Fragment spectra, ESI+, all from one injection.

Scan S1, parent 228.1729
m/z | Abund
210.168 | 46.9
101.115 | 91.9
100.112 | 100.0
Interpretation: Not annotated. Eluted at 3.0 min.

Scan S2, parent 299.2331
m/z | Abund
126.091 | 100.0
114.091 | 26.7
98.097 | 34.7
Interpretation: Ion formula probably C16H31N2O3+. Estimated probability 0.80. Eluted at 6.0 min.
Peaks:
- 98.097: C6H12N+
- 114.091: C6H12NO+
- 126.091: C7H12NO+

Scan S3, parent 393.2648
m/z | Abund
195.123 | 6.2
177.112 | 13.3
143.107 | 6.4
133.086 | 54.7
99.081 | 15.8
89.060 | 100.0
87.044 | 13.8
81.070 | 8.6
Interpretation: Best formula C23H36O5 as [M+H]+; not identified further. Eluted at 5.9 min.
Peaks:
- 81.070: C6H9+
- 87.044: C4H7O2+
- 99.081: C6H11O+
- 143.107: C8H15O2+
- 195.123: C8H19O5+

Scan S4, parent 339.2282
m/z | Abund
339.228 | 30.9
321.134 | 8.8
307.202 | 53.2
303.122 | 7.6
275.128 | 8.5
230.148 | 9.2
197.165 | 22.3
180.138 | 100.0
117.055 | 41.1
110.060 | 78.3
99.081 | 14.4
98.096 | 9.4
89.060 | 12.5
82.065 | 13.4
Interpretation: Likely formula C18H30N2O4 ([M+H]+, ion C18H31N2O4+). Estimated probability 0.83. Eluted at 5.2 min.
Peaks:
- 82.065: C5H8N+
- 98.096: C6H12N+
- 99.081: C6H11O+
- 110.060: C6H8NO+
- 117.055: C5H9O3+
- 180.138: C11H18NO+
- 197.165: C11H21N2O+
- 307.202: C17H27N2O3+ (loss of CH4O)
- 339.228: C18H31N2O4+ precursor

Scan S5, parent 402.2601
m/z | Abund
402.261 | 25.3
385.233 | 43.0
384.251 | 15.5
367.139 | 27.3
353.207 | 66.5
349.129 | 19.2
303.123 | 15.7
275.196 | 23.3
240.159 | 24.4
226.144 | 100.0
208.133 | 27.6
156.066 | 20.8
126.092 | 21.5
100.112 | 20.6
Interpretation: Likely formula C19H35N3O6 ([M+H]+, ion C19H36N3O6+). Estimated probability 0.85. Eluted at 4.4 min.
Peaks:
- 100.112: C6H14N+
- 126.092: C7H12NO+
- 156.066: C7H10NO3+
- 208.133: C12H18NO2+
- 226.144: C12H20NO3+
- 240.159: C13H22NO3+
- 275.196: C13H27N2O4+
- 353.207: C18H29N2O5+ (loss of CH7NO)
- 384.251: C19H34N3O5+ (loss of H2O)
- 385.233: C19H33N2O6+ (loss of NH3)
- 402.261: C19H36N3O6+ precursor

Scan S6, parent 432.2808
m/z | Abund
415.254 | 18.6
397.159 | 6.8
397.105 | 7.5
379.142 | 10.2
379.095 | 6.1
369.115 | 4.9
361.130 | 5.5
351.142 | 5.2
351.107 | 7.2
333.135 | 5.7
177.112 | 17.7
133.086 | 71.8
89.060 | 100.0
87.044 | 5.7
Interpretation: Composition C18H42NO10+; not identified further. Another ion of the same compound would help confirm this. Estimated probability 0.92. Eluted at 3.9 min.
Peaks:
- 87.044: C4H7O2+
- 89.060: C4H9O2+
- 133.086: C6H13O3+
- 177.112: C8H17O4+
- 415.254: C18H39O10+ (loss of NH3)

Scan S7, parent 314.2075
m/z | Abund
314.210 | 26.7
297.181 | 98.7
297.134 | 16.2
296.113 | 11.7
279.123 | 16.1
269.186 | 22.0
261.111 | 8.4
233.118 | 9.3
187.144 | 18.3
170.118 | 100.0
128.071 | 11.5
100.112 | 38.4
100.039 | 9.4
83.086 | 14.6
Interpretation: Composition C15H28N3O4+; not identified further. Estimated probability 0.99. Eluted at 4.1 min.
Peaks:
- 83.086: C6H11+
- 100.039: C4H6NO2+
- 100.112: C6H14N+
- 128.071: C6H10NO2+
- 170.118: C9H16NO2+
- 187.144: C9H19N2O2+
- 269.186: C14H25N2O3+ (loss of CH3NO)
- 297.181: C15H25N2O4+ (loss of NH3)
- 314.210: C15H28N3O4+ precursor

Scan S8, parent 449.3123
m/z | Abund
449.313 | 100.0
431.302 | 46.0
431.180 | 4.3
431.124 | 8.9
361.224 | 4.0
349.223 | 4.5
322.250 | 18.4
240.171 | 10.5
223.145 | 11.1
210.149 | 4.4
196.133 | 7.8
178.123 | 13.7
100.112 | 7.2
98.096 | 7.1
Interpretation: Composition C24H41N4O4+; not identified further. Estimated probability 0.99. Eluted at 4.7 min.
Peaks:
- 98.096: C6H12N+
- 100.112: C6H14N+
- 178.123: C11H16NO+
- 196.133: C11H18NO2+
- 210.149: C12H20NO2+
- 223.145: C12H19N2O2+
- 240.171: C12H22N3O2+
- 322.250: C18H32N3O2+
- 349.223: C18H29N4O3+
- 361.224: C19H29N4O3+ (loss of C5H12O)
- 431.302: C24H39N4O3+ (loss of H2O)
- 449.313: C24H41N4O4+ precursor

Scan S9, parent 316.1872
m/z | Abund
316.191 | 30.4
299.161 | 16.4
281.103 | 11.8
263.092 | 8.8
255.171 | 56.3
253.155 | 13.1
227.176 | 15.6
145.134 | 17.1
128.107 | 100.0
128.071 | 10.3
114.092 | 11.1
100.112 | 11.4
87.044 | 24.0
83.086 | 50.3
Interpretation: Composition C14H26N3O5+; not identified further. Likely class: Carboxylic acids and derivatives. Estimated probability 0.98. Eluted at 2.9 min.
Peaks:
- 83.086: C6H11+
- 87.044: C4H7O2+
- 100.112: C6H14N+
- 114.092: C6H12NO+
- 128.071: C6H10NO2+
- 128.107: C7H14NO+
- 145.134: C7H17N2O+
- 227.176: C12H23N2O2+ (loss of C2H3NO3)
- 253.155: C13H21N2O3+ (loss of CH5NO2)
- 255.171: C13H23N2O3+ (loss of CH3NO2)
- 299.161: C14H23N2O5+ (loss of NH3)
- 316.191: C14H26N3O5+ precursor

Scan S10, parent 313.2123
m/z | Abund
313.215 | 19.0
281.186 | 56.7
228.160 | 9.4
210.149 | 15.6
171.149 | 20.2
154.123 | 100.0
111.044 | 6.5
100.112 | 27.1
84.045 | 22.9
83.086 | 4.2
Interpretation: Likely formula C16H28N2O4 ([M+H]+, ion C16H29N2O4+). Likely class: Fatty Acyls. Estimated probability 0.95. Eluted at 5.5 min.
Peaks:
- 83.086: C6H11+
- 84.045: C4H6NO+
- 100.112: C6H14N+
- 111.044: C6H7O2+
- 154.123: C9H16NO+
- 171.149: C9H19N2O+
- 210.149: C12H20NO2+
- 228.160: C12H22NO3+ (loss of C4H7NO)
- 281.186: C15H25N2O3+ (loss of CH4O)
- 313.215: C16H29N2O4+ precursor

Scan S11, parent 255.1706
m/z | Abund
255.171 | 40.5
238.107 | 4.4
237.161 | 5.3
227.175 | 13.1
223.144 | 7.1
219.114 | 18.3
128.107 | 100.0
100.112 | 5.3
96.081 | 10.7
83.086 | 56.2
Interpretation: Composition C13H23N2O3+; not identified further. Another ion of the same compound would help confirm this. Estimated probability 0.95. Eluted at 3.2 min.
Peaks:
- 83.086: C6H11+
- 96.081: C6H10N+
- 100.112: C6H14N+
- 128.107: C7H14NO+
- 223.144: C12H19N2O2+ (loss of CH4O)
- 227.175: C12H23N2O2+ (loss of CO)
- 255.171: C13H23N2O3+ precursor

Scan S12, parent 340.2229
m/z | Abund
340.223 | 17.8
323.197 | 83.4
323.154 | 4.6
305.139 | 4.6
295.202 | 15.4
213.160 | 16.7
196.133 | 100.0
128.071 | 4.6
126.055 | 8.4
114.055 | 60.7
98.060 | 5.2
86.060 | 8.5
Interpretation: Ion formula probably C17H30N3O4+. Estimated probability 0.85. Eluted at 4.8 min.
Peaks:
- 86.060: C4H8NO+
- 98.060: C5H8NO+
- 114.055: C5H8NO2+
- 126.055: C6H8NO2+
- 128.071: C6H10NO2+
- 196.133: C11H18NO2+
- 213.160: C11H21N2O2+
- 295.202: C16H27N2O3+ (loss of CH3NO)
- 323.197: C17H27N2O4+ (loss of NH3)
- 340.223: C17H30N3O4+ precursor

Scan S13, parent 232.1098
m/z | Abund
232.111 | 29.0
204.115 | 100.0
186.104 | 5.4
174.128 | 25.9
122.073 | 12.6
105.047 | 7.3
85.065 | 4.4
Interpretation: Composition C11H19ClNO2+; not identified further. Estimated probability 0.91. Eluted at 4.9 min.
Peaks:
- 85.065: C5H9O+
- 105.047: C5H10Cl+
- 122.073: C5H13ClN+
- 186.104: C10H17ClN+ (loss of CH2O2)
- 204.115: C10H19ClNO+ (loss of CO)
- 232.111: C11H19ClNO2+ precursor

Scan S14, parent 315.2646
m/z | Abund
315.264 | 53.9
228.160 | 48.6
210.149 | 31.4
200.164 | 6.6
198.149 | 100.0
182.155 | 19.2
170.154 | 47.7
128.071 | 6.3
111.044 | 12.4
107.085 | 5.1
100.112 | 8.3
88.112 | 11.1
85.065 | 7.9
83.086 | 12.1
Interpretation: Likely formula C17H34N2O3 ([M+H]+, ion C17H35N2O3+). Likely class: Fatty Acyls. Estimated probability 0.97. Eluted at 6.2 min.
Ranked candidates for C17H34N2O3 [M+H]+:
- CCCCCNC(=O)CCCCC(=O)NCCCCCCO (in silico), p=0.17
- other, p=0.83
Peaks:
- 83.086: C6H11+
- 85.065: C5H9O+
- 88.112: C5H14N+
- 100.112: C6H14N+
- 107.085: C8H11+
- 111.044: C6H7O2+
- 128.071: C6H10NO2+
- 170.154: C10H20NO+
- 182.155: C11H20NO+
- 198.149: C11H20NO2+
- 200.164: C11H22NO2+
- 228.160: C12H22NO3+ (loss of C5H13N)
- 315.264: C17H35N2O3+ precursor

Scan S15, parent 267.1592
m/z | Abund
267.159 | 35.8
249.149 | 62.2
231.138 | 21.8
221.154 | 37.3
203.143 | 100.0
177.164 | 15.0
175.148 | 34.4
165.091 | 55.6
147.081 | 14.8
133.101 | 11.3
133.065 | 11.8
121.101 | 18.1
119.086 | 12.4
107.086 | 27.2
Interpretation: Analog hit: Damsin | C=C1C(=O)OC2C1CCC(C)C1CCC(=O)C12C | [M+H]+ | delta +18.0106 | +H2O. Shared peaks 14, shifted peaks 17. That gives C15H23O4+. Treat the relationship as a lead only. Eluted at 6.1 min.
Peaks:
- 107.086: C8H11+
- 119.086: C9H11+
- 121.101: C9H13+
- 133.065: C9H9O+
- 133.101: C10H13+
- 147.081: C10H11O+
- 165.091: C10H13O2+
- 175.148: C13H19+ (loss of C2H4O4)
- 203.143: C14H19O+ (loss of CH2O2 + H2O)
- 221.154: C14H21O2+ (loss of CH2O2)
- 231.138: C15H19O2+ (loss of 2 H2O)
- 249.149: C15H21O3+ (loss of H2O)
- 267.159: C15H23O4+ precursor

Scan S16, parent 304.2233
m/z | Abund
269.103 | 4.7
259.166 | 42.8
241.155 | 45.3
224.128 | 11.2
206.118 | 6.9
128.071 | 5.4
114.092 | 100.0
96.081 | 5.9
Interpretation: Likely formula C14H26N2O4 ([M+NH4]+, ion C14H30N3O4+). Estimated probability 0.94. Eluted at 2.9 min.
Peaks:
- 96.081: C6H10N+
- 114.092: C6H12NO+
- 128.071: C6H10NO2+
- 241.155: C12H21N2O3+ (loss of C2H9NO)
- 259.166: C12H23N2O4+ (loss of C2H7N)

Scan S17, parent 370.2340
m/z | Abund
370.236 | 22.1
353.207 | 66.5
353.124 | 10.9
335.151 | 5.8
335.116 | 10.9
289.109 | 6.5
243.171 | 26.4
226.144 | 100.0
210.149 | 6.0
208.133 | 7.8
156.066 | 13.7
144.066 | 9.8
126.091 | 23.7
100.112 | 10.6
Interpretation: Composition C18H32N3O5+; not identified further. Estimated probability 0.91. Eluted at 3.7 min.
Peaks:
- 100.112: C6H14N+
- 126.091: C7H12NO+
- 144.066: C6H10NO3+
- 156.066: C7H10NO3+
- 208.133: C12H18NO2+
- 210.149: C12H20NO2+
- 226.144: C12H20NO3+
- 243.171: C12H23N2O3+
- 353.207: C18H29N2O5+ (loss of NH3)
- 370.236: C18H32N3O5+ precursor

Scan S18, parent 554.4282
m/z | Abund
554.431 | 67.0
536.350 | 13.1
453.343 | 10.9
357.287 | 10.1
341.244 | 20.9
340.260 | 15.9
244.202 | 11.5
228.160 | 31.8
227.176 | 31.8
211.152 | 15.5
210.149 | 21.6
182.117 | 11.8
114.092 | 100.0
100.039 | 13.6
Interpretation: Likely formula C29H55N5O5 ([M+H]+, ion C29H56N5O5+). Estimated probability 0.92. Eluted at 5.6 min.
Peaks:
- 100.039: C4H6NO2+
- 114.092: C6H12NO+
- 182.117: C10H16NO2+
- 210.149: C12H20NO2+
- 227.176: C12H23N2O2+
- 228.160: C12H22NO3+
- 244.202: C12H26N3O2+
- 340.260: C18H34N3O3+
- 341.244: C18H33N2O4+
- 357.287: C18H37N4O3+
- 453.343: C24H45N4O4+
- 554.431: C29H56N5O5+ precursor

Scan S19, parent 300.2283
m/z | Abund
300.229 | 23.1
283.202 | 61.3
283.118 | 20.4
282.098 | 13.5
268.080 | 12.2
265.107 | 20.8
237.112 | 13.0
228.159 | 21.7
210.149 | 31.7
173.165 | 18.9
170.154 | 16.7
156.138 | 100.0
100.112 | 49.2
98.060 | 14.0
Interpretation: Likely formula C15H29N3O3 ([M+H]+, ion C15H30N3O3+). Estimated probability 0.84. Eluted at 3.8 min.
Peaks:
- 98.060: C5H8NO+
- 100.112: C6H14N+
- 156.138: C9H18NO+
- 170.154: C10H20NO+
- 173.165: C9H21N2O+
- 210.149: C12H20NO2+ (loss of C3H10N2O)
- 228.159: C12H22NO3+ (loss of C3H8N2)
- 283.202: C15H27N2O3+ (loss of NH3)
- 300.229: C15H30N3O3+ precursor

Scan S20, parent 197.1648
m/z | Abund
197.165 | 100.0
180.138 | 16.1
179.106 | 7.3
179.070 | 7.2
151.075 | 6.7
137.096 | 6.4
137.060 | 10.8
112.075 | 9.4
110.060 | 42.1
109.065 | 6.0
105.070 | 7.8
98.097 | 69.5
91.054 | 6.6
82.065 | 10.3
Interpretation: Composition C11H21N2O+; not identified further. Estimated probability 0.99. Eluted at 3.0 min.
Peaks:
- 82.065: C5H8N+
- 91.054: C7H7+
- 98.097: C6H12N+ (loss of C5H9NO)
- 105.070: C8H9+ (loss of C3H12N2O)
- 109.065: C7H9O+ (loss of C4H12N2)
- 110.060: C6H8NO+ (loss of C5H13N)
- 112.075: C6H10NO+ (loss of C5H11N)
- 137.096: C9H13O+ (loss of C2H8N2)
- 180.138: C11H18NO+ (loss of NH3)
- 197.165: C11H21N2O+ precursor

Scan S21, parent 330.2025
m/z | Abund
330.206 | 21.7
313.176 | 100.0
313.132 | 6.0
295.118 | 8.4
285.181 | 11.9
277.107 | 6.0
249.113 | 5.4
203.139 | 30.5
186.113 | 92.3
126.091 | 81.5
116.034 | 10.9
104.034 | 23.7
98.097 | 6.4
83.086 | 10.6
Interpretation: Ion formula probably C15H28N3O5+. Estimated probability 0.85. Eluted at 3.8 min.
Peaks:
- 83.086: C6H11+
- 98.097: C6H12N+
- 104.034: C3H6NO3+
- 116.034: C4H6NO3+
- 126.091: C7H12NO+
- 186.113: C9H16NO3+
- 203.139: C9H19N2O3+
- 285.181: C14H25N2O4+ (loss of CH3NO)
- 313.176: C15H25N2O5+ (loss of NH3)
- 330.206: C15H28N3O5+ precursor

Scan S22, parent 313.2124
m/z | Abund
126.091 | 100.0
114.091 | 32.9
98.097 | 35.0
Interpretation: Composition C16H29N2O4+; not identified further. Estimated probability 0.99. Eluted at 5.9 min.
Peaks:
- 98.097: C6H12N+
- 114.091: C6H12NO+
- 126.091: C7H12NO+

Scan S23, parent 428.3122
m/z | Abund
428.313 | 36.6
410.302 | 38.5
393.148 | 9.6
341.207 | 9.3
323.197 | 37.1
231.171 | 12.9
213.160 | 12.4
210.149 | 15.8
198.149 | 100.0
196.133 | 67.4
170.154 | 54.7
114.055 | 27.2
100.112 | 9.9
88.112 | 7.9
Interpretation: Likely formula C22H41N3O5 ([M+H]+, ion C22H42N3O5+). Estimated probability 0.90. Eluted at 6.2 min.
Peaks:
- 88.112: C5H14N+
- 100.112: C6H14N+
- 114.055: C5H8NO2+
- 170.154: C10H20NO+
- 196.133: C11H18NO2+
- 198.149: C11H20NO2+
- 210.149: C12H20NO2+
- 213.160: C11H21N2O2+
- 231.171: C11H23N2O3+
- 341.207: C17H29N2O5+ (loss of C5H13N)
- 410.302: C22H40N3O4+ (loss of H2O)
- 428.313: C22H42N3O5+ precursor

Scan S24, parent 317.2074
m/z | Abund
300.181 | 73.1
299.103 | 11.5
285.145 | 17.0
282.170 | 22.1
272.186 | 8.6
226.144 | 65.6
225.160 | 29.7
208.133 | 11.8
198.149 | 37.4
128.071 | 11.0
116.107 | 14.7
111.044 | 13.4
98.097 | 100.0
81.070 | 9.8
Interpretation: Composition C15H29N2O5+; not identified further. Estimated probability 0.97. Eluted at 3.4 min.
Peaks:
- 81.070: C6H9+
- 98.097: C6H12N+
- 111.044: C6H7O2+
- 116.107: C6H14NO+
- 128.071: C6H10NO2+
- 198.149: C11H20NO2+
- 208.133: C12H18NO2+
- 225.160: C12H21N2O2+ (loss of C3H8O3)
- 226.144: C12H20NO3+ (loss of C3H9NO2)
- 272.186: C14H26NO4+ (loss of CH3NO)
- 282.170: C15H24NO4+ (loss of H2O + NH3)
- 300.181: C15H26NO5+ (loss of NH3)

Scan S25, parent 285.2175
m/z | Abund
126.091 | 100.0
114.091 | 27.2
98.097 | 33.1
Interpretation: Likely formula C15H28N2O3 ([M+H]+, ion C15H29N2O3+). Estimated probability 0.94. Eluted at 5.3 min.
Peaks:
- 98.097: C6H12N+
- 114.091: C6H12NO+
- 126.091: C7H12NO+

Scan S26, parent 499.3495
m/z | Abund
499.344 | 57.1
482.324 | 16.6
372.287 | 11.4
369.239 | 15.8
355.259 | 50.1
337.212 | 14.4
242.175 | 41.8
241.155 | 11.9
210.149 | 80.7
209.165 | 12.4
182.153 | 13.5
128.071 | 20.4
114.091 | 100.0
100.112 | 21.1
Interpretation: Not annotated. Eluted at 5.3 min.

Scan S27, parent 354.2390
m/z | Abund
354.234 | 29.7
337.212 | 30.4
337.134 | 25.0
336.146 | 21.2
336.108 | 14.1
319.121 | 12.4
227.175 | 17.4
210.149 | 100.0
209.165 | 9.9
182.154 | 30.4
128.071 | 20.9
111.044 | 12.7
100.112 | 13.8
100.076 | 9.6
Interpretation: Composition C18H32N3O4+; not identified further. Estimated probability 0.99. Eluted at 3.5 min.
Peaks:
- 100.076: C5H10NO+
- 100.112: C6H14N+
- 111.044: C6H7O2+
- 128.071: C6H10NO2+
- 182.154: C11H20NO+
- 209.165: C12H21N2O+
- 210.149: C12H20NO2+
- 227.175: C12H23N2O2+
- 337.212: C18H29N2O4+ (loss of NH3)

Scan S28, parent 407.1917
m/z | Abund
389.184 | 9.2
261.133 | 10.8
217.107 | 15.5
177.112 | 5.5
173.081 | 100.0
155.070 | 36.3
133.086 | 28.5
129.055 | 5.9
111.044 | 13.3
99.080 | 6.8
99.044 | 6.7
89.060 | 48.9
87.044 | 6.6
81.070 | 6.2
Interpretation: Composition C18H31O10+; not identified further. Likely class: Carboxylic acids and derivatives. Estimated probability 0.97. Eluted at 6.0 min.
Peaks:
- 81.070: C6H9+
- 87.044: C4H7O2+
- 89.060: C4H9O2+
- 99.044: C5H7O2+
- 99.080: C6H11O+
- 111.044: C6H7O2+
- 129.055: C6H9O3+
- 133.086: C6H13O3+
- 155.070: C8H11O3+
- 173.081: C8H13O4+
- 177.112: C8H17O4+
- 217.107: C10H17O5+
- 261.133: C12H21O6+

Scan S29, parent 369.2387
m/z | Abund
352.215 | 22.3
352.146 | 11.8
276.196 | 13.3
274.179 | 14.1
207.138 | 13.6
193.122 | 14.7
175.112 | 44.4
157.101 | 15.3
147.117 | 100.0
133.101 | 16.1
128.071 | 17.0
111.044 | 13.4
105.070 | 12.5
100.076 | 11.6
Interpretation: Ion formula probably C19H33N2O5+. Estimated probability 0.81. Eluted at 6.2 min.
Peaks:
- 100.076: C5H10NO+
- 105.070: C8H9+
- 111.044: C6H7O2+
- 128.071: C6H10NO2+
- 133.101: C10H13+
- 147.117: C11H15+
- 157.101: C12H13+
- 175.112: C12H15O+
- 193.122: C12H17O2+
- 207.138: C13H19O2+
- 276.196: C17H26NO2+ (loss of C2H7NO3)

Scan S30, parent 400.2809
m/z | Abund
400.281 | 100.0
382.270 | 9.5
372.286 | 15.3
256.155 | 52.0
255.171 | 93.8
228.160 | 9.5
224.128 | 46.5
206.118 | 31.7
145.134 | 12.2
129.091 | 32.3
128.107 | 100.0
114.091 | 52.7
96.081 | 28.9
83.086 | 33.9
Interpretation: Likely formula C20H37N3O5 ([M+H]+, ion C20H38N3O5+). Estimated probability 0.98. Eluted at 5.4 min.
Peaks:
- 83.086: C6H11+
- 96.081: C6H10N+
- 114.091: C6H12NO+
- 128.107: C7H14NO+
- 129.091: C7H13O2+
- 145.134: C7H17N2O+
- 206.118: C12H16NO2+
- 224.128: C12H18NO3+
- 228.160: C12H22NO3+
- 255.171: C13H23N2O3+
- 256.155: C13H22NO4+
- 372.286: C19H38N3O4+ (loss of CO)
- 382.270: C20H36N3O4+ (loss of H2O)
- 400.281: C20H38N3O5+ precursor

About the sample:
Source given for the study: environmental samples
Instrument: Q Exactive
This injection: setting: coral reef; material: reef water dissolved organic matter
Dataset: Moorea2021 Diel PearlJam Recharge
Keywords: Coral reefs, DOM
